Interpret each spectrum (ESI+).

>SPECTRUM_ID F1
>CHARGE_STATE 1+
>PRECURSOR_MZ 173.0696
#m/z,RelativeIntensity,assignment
51.022,91,C4H3+
52.025,38,
54.033,67,C3H4N+
55.015,23,
63.021,24,C5H3+
65.037,100,C5H5+
74.015,67,
75.022,73,
76.017,30,
77.037,22,C6H5+ (loss of C4H4N2O)
END
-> Ion C10H9N2O+, likely [M+H]+ of C10H8N2O; structure open. (p = 0.84). It comes off at 66 s.

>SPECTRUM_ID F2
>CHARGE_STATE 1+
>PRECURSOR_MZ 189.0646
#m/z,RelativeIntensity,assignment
51.022,70,C4H3+
52.017,20,C3H2N+
65.038,100,C5H5+
66.030,23,
67.050,17,
75.021,17,
76.019,17,
77.039,30,C6H5+
78.040,14,
127.062,16,
END
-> Ion C10H9N2O2+, likely [M+H]+ of C10H8N2O2; structure open. (p = 0.94). It comes off at 89 s.
Possible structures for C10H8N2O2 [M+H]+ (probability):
- 6-hydroxy-2-phenylpyridazin-3-one, O=c1ccc(O)nn1-c1ccccc1: 18%
- 2-Acetyl-4(3H)-quinazolinone, CC(=O)c1nc2ccccc2c(=O)[nH]1: 6%
- something else: 76%

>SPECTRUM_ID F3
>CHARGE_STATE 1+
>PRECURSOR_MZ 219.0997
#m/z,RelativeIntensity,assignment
51.022,90,C4H3+
64.025,22,
65.039,94,C5H5+
67.053,78,C5H7+
77.038,100,C6H5+
79.052,24,
91.056,54,
115.055,19,C9H7+
116.052,22,
129.073,17,
END
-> The ion is C13H15O3+. (p = 0.99). It comes off at 94 s.

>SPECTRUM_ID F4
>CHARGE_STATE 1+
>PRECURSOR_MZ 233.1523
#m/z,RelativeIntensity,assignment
51.022,20,C4H3+
53.039,15,C4H5+
65.038,15,C5H5+
77.038,100,C6H5+
79.054,14,C6H7+
91.053,54,C7H7+
103.051,28,
107.048,24,C7H7O+
115.051,39,
141.067,15,
END
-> Ion C15H21O2+, likely [M+H]+ of C15H20O2; structure open. (p = 0.94). It comes off at 109 s.

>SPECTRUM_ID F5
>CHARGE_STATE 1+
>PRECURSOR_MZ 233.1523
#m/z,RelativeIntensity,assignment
51.022,42,C4H3+
53.038,52,C4H5+
65.038,56,C5H5+
66.045,37,
77.037,100,C6H5+
79.053,40,C6H7+
91.053,76,C7H7+
103.054,55,C8H7+
107.047,31,C7H7O+
115.054,29,C9H7+
END
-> Ion C15H21O2+, likely [M+H]+ of C15H20O2; structure open. (p = 0.92). It comes off at 136 s.

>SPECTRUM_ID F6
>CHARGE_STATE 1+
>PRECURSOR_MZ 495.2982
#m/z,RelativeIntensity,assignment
57.070,100,C4H9+
65.036,18,
67.053,48,C5H7+
71.084,16,C5H11+
73.028,51,
81.069,37,C6H9+
88.076,25,
90.089,15,
214.066,20,
255.239,12,
END
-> Ion C29H45NaO3P+, likely [M+Na]+ of C29H45O3P; structure open. Likely class: Benzene and substituted derivatives. This ion alone may not settle the call. (p = 0.90). It comes off at 190 s.

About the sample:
Species: Antarctic bacteria
Instrument: Agilent QTOF
Study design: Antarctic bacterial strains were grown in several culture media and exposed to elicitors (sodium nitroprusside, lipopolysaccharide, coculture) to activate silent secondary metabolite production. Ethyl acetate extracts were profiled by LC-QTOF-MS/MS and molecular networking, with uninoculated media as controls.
Sample: medium: ES; treatment: lipopolysaccharide (LPS)
Dataset: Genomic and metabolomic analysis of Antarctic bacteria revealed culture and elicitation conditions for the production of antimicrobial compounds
